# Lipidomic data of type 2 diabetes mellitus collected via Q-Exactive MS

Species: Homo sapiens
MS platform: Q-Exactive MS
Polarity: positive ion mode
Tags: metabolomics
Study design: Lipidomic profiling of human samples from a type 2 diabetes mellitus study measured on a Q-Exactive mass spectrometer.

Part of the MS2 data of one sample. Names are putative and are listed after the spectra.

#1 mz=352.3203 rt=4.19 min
352.321 77 precursor
336.297 10
335.294 91
324.151 34
317.284 9 C22H37O+ (H2O + NH3 lost)
161.132 10 C12H17+ (C10H25NO2 lost)
141.127 12 C9H17O+
137.133 13 C10H17+
123.117 31 C9H15+
121.101 11 C9H13+
109.101 48 C8H13+
97.102 13 C7H13+
95.086 92 C7H11+
93.070 10 C7H9+
90.055 24 C3H8NO2+
83.086 19 C6H11+
81.070 100 C6H9+
79.055 9 C6H7+
71.086 21 C5H11+
69.071 22 C5H9+
67.055 55 C5H7+
57.071 19 C4H9+
#2 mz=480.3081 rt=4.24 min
462.298 14 C23H45NO6P+ (H2O lost)
419.254 4
340.293 8
339.289 77 C21H39O3+ (C2H8NO4P lost)
308.295 7 C20H38NO+ (C3H9O6P lost)
240.099 14 C8H19NO5P+
184.073 45 C5H15NO4P+
181.026 21 C5H10O5P+
155.010 5 C3H8O5P+
125.000 43 C2H6O4P+
121.101 4
104.107 100 C5H14NO+
98.984 4 H4O4P+
97.102 6 C7H13+
95.086 8 C7H11+
86.097 61 C5H12N+
83.086 8 C6H11+
81.070 5 C6H9+
71.074 5
69.071 8 C5H9+
62.061 18 C2H8NO+
60.082 11 C3H10N+
#3 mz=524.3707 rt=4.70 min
524.370 11 precursor
506.361 1
185.076 2
184.073 100 C5H15NO4P+
125.000 9 C2H6O4P+
104.107 2
86.097 17 C5H12N+
60.081 3
#4 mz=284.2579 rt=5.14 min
284.258 42 precursor
242.247 28 C15H32NO+ (C2H2O lost)
242.100 10
241.271 29
241.096 12
240.268 100 C16H34N+ (CO2 lost)
226.074 3
224.236 3
213.101 2
198.221 77 C13H28N+ (C4H6O2 lost)
172.169 3
116.968 4
101.060 5 C5H9O2+ (C12H25N lost)
97.102 8 C7H13+ (C10H21NO2 lost)
85.102 11 C6H13+ (C11H21NO2 lost)
83.086 12 C6H11+
71.086 15 C5H11+
70.066 12 C4H8N+
69.070 14 C5H9+
60.045 4
57.071 20 C4H9+
55.055 6 C4H7+
#5 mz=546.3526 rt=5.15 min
546.352 58 precursor
488.282 6
487.279 48 C23H45NaO7P+ (C3H9N lost)
341.304 9 C21H41O3+
195.036 3
146.981 23 C2H5NaO4P+
116.968 2
105.111 2
104.107 100 C5H14NO+
95.086 1
86.097 18 C5H12N+
85.102 2
71.086 3
71.074 1
60.082 2
57.071 2
#6 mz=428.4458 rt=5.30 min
428.445 100 precursor
411.438 8
410.435 77 C27H56NO+ (H2O lost)
392.423 12
336.361 29
296.330 6
294.316 2
284.331 7 C19H42N+ (C8H16O2 lost)
147.113 3
130.086 11
129.102 10
109.101 29 C8H13+
98.097 12 C6H12N+
92.023 3
89.060 10
85.029 7
84.081 36 C5H10N+
69.070 8 C5H9+
67.055 3 C5H7+
59.061 2
58.066 8 C3H8N+
57.071 4 C4H9+
#7 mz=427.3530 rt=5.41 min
427.352 11 precursor
408.267 5
298.309 6
297.334 17
296.331 52
147.076 31 C5H11N2O3+
132.065 7 C5H10NO3+
130.050 100 C5H8NO3+
129.066 34 C5H9N2O2+
118.050 4
109.101 4
101.071 9 C4H9N2O+
100.040 11 C4H6NO2+
95.086 6 C7H11+
85.102 5 C6H13+
84.045 40 C4H6NO+
83.086 4
83.061 17 C4H7N2+
81.070 5 C6H9+
71.086 5 C5H11+
58.066 39 C3H8N+
57.071 5 C4H9+
#8 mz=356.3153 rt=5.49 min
356.317 9 precursor
338.376 15
337.366 7
324.290 7 C20H38NO2+ (CH4O lost)
310.310 4
267.268 6 C18H35O+ (C3H7NO2 lost)
183.174 3
118.086 63 C5H12NO2+
109.101 5 C8H13+
103.076 10 C5H11O2+
97.101 4
95.086 9 C7H11+
85.102 4 C6H13+
83.086 4 C6H11+
81.070 5 C6H9+
72.081 100 C4H10N+
71.086 6 C5H11+
69.070 4
67.055 2
59.050 2
57.071 7 C4H9+
55.055 5 C4H7+
#9 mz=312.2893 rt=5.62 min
312.290 100 precursor
271.282 4
270.278 29
252.268 6
242.248 14 C15H32NO+ (C4H6O lost)
226.252 4
224.237 5 C15H30N+ (C4H8O2 lost)
209.117 6
150.132 3
118.086 12 C5H12NO2+ (C14H26 lost)
93.070 4 C7H9+
85.101 5 C6H13+
84.081 3 C5H10N+
83.086 3 C6H11+
81.071 3 C6H9+
76.076 21 C3H10NO+
71.086 13 C5H11+
71.050 19 C4H7O+
69.071 5 C5H9+
60.045 24 C2H6NO+
58.066 32 C3H8N+
57.071 18 C4H9+
#10 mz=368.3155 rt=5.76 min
368.319 46 precursor
323.331 29
322.312 3
200.237 29 C13H30N+ (C9H12O3 lost)
131.090 4
130.086 98 C6H12NO2+
123.117 2
116.071 3
109.101 5 C8H13+
104.071 12 C4H10NO2+
97.102 5 C7H13+
95.086 12 C7H11+
92.020 4
85.102 12 C6H13+
84.081 100 C5H10N+
83.086 6 C6H11+
81.070 9 C6H9+
71.086 22 C5H11+
70.066 2
69.070 8 C5H9+
67.055 6 C5H7+
57.071 26 C4H9+
#11 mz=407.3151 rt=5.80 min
407.315 14 precursor
389.304 20
375.288 12
365.315 18
363.323 10
357.278 19 C24H37O2+ (CH6O2 lost)
347.292 16
333.278 12 C22H37O2+ (C3H6O2 lost)
315.267 10
284.266 43
283.263 100 C18H35O2+ (C7H8O2 lost)
175.148 9 C13H19+
109.101 9 C8H13+
95.086 12 C7H11+
93.070 10 C7H9+
86.097 10
83.086 11 C6H11+
81.070 15 C6H9+
73.029 10 C3H5O2+
71.086 14 C5H11+
69.071 14 C5H9+
57.071 9 C4H9+
#12 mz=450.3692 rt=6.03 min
450.368 60 precursor
431.355 1
405.357 1
171.095 1
170.092 59 C7H12N3O2+
153.066 4
149.023 5
121.040 3
111.055 2
110.071 100 C5H8N3+
95.061 3 C5H7N2+
93.045 2 C5H5N2+
92.023 3
89.060 2
83.061 1 C4H7N2+
81.070 1
79.055 1
71.086 3
60.082 19
59.061 9
57.070 1
50.041 3
#13 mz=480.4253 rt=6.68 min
463.399 82 C26H55O6+ (NH3 lost)
439.138 21
435.366 7
239.148 22
177.149 6 C9H21O3+
140.143 27
133.086 37
114.020 6
97.102 7 C7H13+
95.086 11 C7H11+
89.060 100
87.044 6 C4H7O2+
85.102 28 C6H13+
85.029 7 C4H5O2+
83.086 8 C6H11+
81.070 13 C6H9+
71.086 34 C5H11+
69.071 10 C5H9+
67.055 6 C5H7+
59.061 6
58.066 23
57.071 27 C4H9+
#14 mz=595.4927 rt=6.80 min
577.484 61 C36H65O5+ (H2O lost)
559.472 50 C36H63O4+ (2 H2O lost)
435.347 29 C27H47O4+ (C9H20O2 lost)
391.356 25 C26H47O2+
375.361 31
316.200 26
203.127 57 C10H19O4+
139.112 66 C9H15O+
133.101 26 C10H13+
131.086 23 C10H11+
121.101 82 C9H13+
119.086 24 C9H11+
109.101 49 C8H13+
97.101 53 C7H13+
95.086 88 C7H11+
93.070 49 C7H9+
83.086 47 C6H11+
81.070 100 C6H9+
69.070 67 C5H9+
67.055 60 C5H7+
59.061 44
55.055 25 C4H7+
#15 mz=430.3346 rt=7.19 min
430.335 10 precursor
412.325 2
382.332 12 C23H44NO3+ (CH4S lost)
336.325 2
311.307 5
268.300 6 C18H38N+ (C6H10O3S lost)
237.082 39
195.036 43
150.058 100 C5H12NO2S+
134.978 3
133.032 36 C5H9O2S+
116.968 49
104.053 69 C4H10NS+
102.055 5 C4H8NO2+
92.023 2
85.102 2
71.086 6 C5H11+
61.011 9 C2H5S+
60.082 13 C3H10N+
59.061 27
57.071 2
56.050 21 C3H6N+
#16 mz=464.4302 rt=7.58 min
464.433 7 precursor
391.341 10 C22H47O5+ (C4H11N lost)
389.349 7
360.324 6
306.304 6
195.122 100 C8H19O5+
149.023 8
133.086 36
109.101 6 C8H13+
95.085 6 C7H11+
89.060 83
85.102 6 C6H13+
81.070 7 C6H9+
74.097 27
71.086 23 C5H11+
57.071 8 C4H9+
52.064 4
#17 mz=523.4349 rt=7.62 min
523.434 34 precursor
505.423 13
377.378 10 C26H49O+ (C6H10O4 lost)
195.035 13
184.073 30 C9H12O4+•
129.055 47 C6H9O3+
116.968 26
111.044 100 C6H7O2+
104.107 26
101.060 86 C5H9O2+
97.102 25 C7H13+
95.086 26 C7H11+
92.024 19
86.097 10
83.086 14 C6H11+
83.049 32 C5H7O+
81.070 26 C6H9+
71.086 11 C5H11+
69.070 24 C5H9+
67.055 13 C5H7+
59.061 24
55.055 27 C4H7+
#18 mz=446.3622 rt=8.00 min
446.363 6 precursor
167.089 3
166.086 63 C9H12NO2+
149.059 2 C9H9O2+
149.023 10
131.049 2 C9H7O+
121.084 3
120.081 100 C8H10N+
103.054 2 C8H7+
95.086 2 C7H11+
85.102 8
81.070 1
71.086 9
57.071 5
#19 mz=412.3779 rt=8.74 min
412.376 7 precursor
395.442 1
394.439 21
366.373 2
218.021 6
217.017 6
146.117 3
133.105 1
132.102 60 C6H14NO2+
109.101 1
100.112 4
95.086 3
87.100 1
86.097 100 C5H12N+
85.102 2
81.070 2
71.086 3
69.071 3
57.071 3
#20 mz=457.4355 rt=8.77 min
412.377 38
396.705 3
328.323 3
324.363 5 C22H46N+ (C5H11NO3 lost)
285.714 3
153.013 4
146.117 12 C7H16NO2+
132.102 68 C6H14NO2+
130.086 16 C6H12NO2+
96.954 3
95.085 5 C7H11+
86.097 100 C5H12N+
83.086 4
81.070 4
74.935 3
71.086 4 C5H11+
69.070 3
66.033 3
59.061 34 C2H7N2+
57.070 3
#21 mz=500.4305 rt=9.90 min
500.429 100 precursor
483.427 7
482.420 76 C29H56NO4+ (H2O lost)
406.403 5
388.393 8
282.316 24 C19H40N+
258.170 8 C13H24NO4+
111.081 30 C7H11O+
111.044 6 C6H7O2+
109.102 7 C8H13+
101.060 6 C5H9O2+
95.086 20 C7H11+
93.070 19 C7H9+
92.021 18
85.102 10 C6H13+
83.050 6 C5H7O+
81.070 5 C6H9+
71.086 18 C5H11+
69.070 51 C5H9+
60.045 19 C2H6NO+
59.061 7
57.071 26 C4H9+
#22 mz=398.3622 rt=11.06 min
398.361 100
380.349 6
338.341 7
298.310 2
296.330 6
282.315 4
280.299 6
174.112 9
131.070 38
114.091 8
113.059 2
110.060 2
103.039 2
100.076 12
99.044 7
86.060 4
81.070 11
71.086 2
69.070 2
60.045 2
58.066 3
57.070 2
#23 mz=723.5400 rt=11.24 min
723.539 100 precursor
665.467 4
664.466 35
541.477 11
540.474 85 C34H63NNaO2+ (C5H14NO4P lost)
540.411 2
518.492 2
500.481 5 C32H63NNaO+
280.264 3
262.253 2
184.073 1
146.981 47 C2H5NaO4P+
95.086 3
93.070 1
86.097 52 C5H12N+
81.070 3
79.055 2
71.074 7
69.070 2
67.055 2
60.053 4
60.050 1
#24 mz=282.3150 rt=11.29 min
282.315 100 precursor
265.251 2
264.942 3
199.772 2
179.219 2
157.101 2
152.934 2
149.132 3
128.107 3
121.101 2
114.091 2
111.081 4
109.101 4 C8H13+ (C11H27N lost)
108.033 2
97.101 9 C7H13+ (C12H27N lost)
95.086 3 C7H11+ (C12H29N lost)
89.060 4
83.086 8 C6H11+ (C13H29N lost)
81.071 3 C6H9+
71.086 3 C5H11+
69.070 15 C5H9+
57.071 8 C4H9+
#25 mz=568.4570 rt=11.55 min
568.455 100 precursor
394.363 4
369.357 6
368.352 89 C23H46NO2+
345.262 3
311.294 58 C20H39O2+
159.115 3
123.117 37 C9H15+
102.091 41 C5H12NO+
95.086 5 C7H11+
92.022 15
84.081 12 C5H10N+
81.070 25 C6H9+
73.029 4 C3H5O2+
71.086 3
69.071 4 C5H9+
67.055 5 C5H7+
62.061 3
57.071 5 C4H9+
55.055 3

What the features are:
1 (352.3203): The ion is C22H42NO2+.
2 (480.3081): The ion is C23H47NO7P+. Likely class: Glycerophospholipids. (p = 1.00)
3 (524.3707): The ion is C26H55NO7P+. Likely class: Glycerophospholipids. (p = 1.00)
4 (284.2579): The ion is C17H34NO2+. (p = 0.99)
5 (546.3526): The ion is C26H54NNaO7P+. Likely class: Glycerophospholipids. (p = 1.00)
6 (428.4458): C27H58NO2+; most likely C27H57NO2 as [M+H]+. No structure assigned. (p = 0.74)
7 (427.3530): C24H47N2O4+; most likely C24H46N2O4 as [M+H]+. No structure assigned. Likely class: Carboxylic acids and derivatives. (p = 0.97)
8 (356.3153): C21H42NO3+; most likely C21H41NO3 as [M+H]+. No structure assigned. Likely class: Carboxylic acids and derivatives. (p = 0.98)
9 (312.2893): The ion is C19H38NO2+.
10 (368.3155): The ion is C22H42NO3+. Likely class: Carboxylic acids and derivatives. Possibly formed in the source.
11 (407.3151): The ion is C25H43O4+.
12 (450.3692): Level 3: related to the [M+H]+ ion of His-C19:0, CCCCCCCCCCCCCCCCCCC(=O)NC(Cc1ncc[nH]1)C(=O)O, with +CH2 (+14.0157 Da). That gives C26H47N3O3 ([M+H]+). Suggests one more CH2 (methylated form or homolog). Treat the relationship as a lead only.
13 (480.4253): The ion is C26H58NO6+. Likely class: Organooxygen compounds. (p = 0.99)
14 (595.4927): The ion is C36H67O6+. (p = 0.92)
15 (430.3346): C24H48NO3S+; most likely C24H47NO3S as [M+H]+. No structure assigned. Likely class: Carboxylic acids and derivatives.
Chance of each structure for C24H47NO3S [M+H]+: Met-C19:0, CCCCCCCCCCCCCCCCCCC(=O)NC(CCSC)C(=O)O (in silico) (12%) | other (88%)
16 (464.4302): The ion is C26H58NO5+. Likely class: Organooxygen compounds.
17 (523.4349): Level 4: C32H58O5 | [M+H]+.
18 (446.3622): C28H47NO3, [M+H]+, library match (level 2). SMILES C(CCCCCCC)CCCCCCCCCCC(=O)NC(Cc1ccccc1)C(=O)O Branching and double-bond position are not determined by this spectrum.
19 (412.3779): The ion is C25H50NO3+. Likely class: Carboxylic acids and derivatives. (p = 1.00) Possibly an in-source product of 20.
20 (457.4355): C27H57N2O3+; most likely C27H53NO3 as [M+NH4]+. No structure assigned. Likely class: Carboxylic acids and derivatives. (p = 0.95).
Chance of each structure for C27H53NO3 [M+NH4]+: 2-(henicosanoylamino)-4-methylpentanoic acid, CCCCCCCCCCCCCCCCCCCCC(=O)NC(CC(C)C)C(=O)O (in silico) (17%) | 2-(henicosanoylamino)-3-methylpentanoic acid, CCCCCCCCCCCCCCCCCCCCC(=O)NC(C(=O)O)C(C)CC (in silico) (3%) | other (80%)
21 (500.4305): Ion formula probably C29H58NO5+. (p = 0.78)
22 (398.3622): Unknown.
23 (723.5400): [M+Na]+ of SM 34:2;O2, C39H77N2O6P.
24 (282.3150): The ion is C19H40N+. (p = 0.99)
25 (568.4570): C33H62NO6+; most likely C33H61NO6 as [M+H]+. No structure assigned. Likely class: Fatty Acyls. (p = 0.96).
Chance of each structure for C33H61NO6 [M+H]+: CCCCCCCCCCCCCCCCCC(=O)OCCN1C(C)(C)CC(OC(=O)CCC(=O)O)CC1(C)C (in silico) (22%) | other (78%)
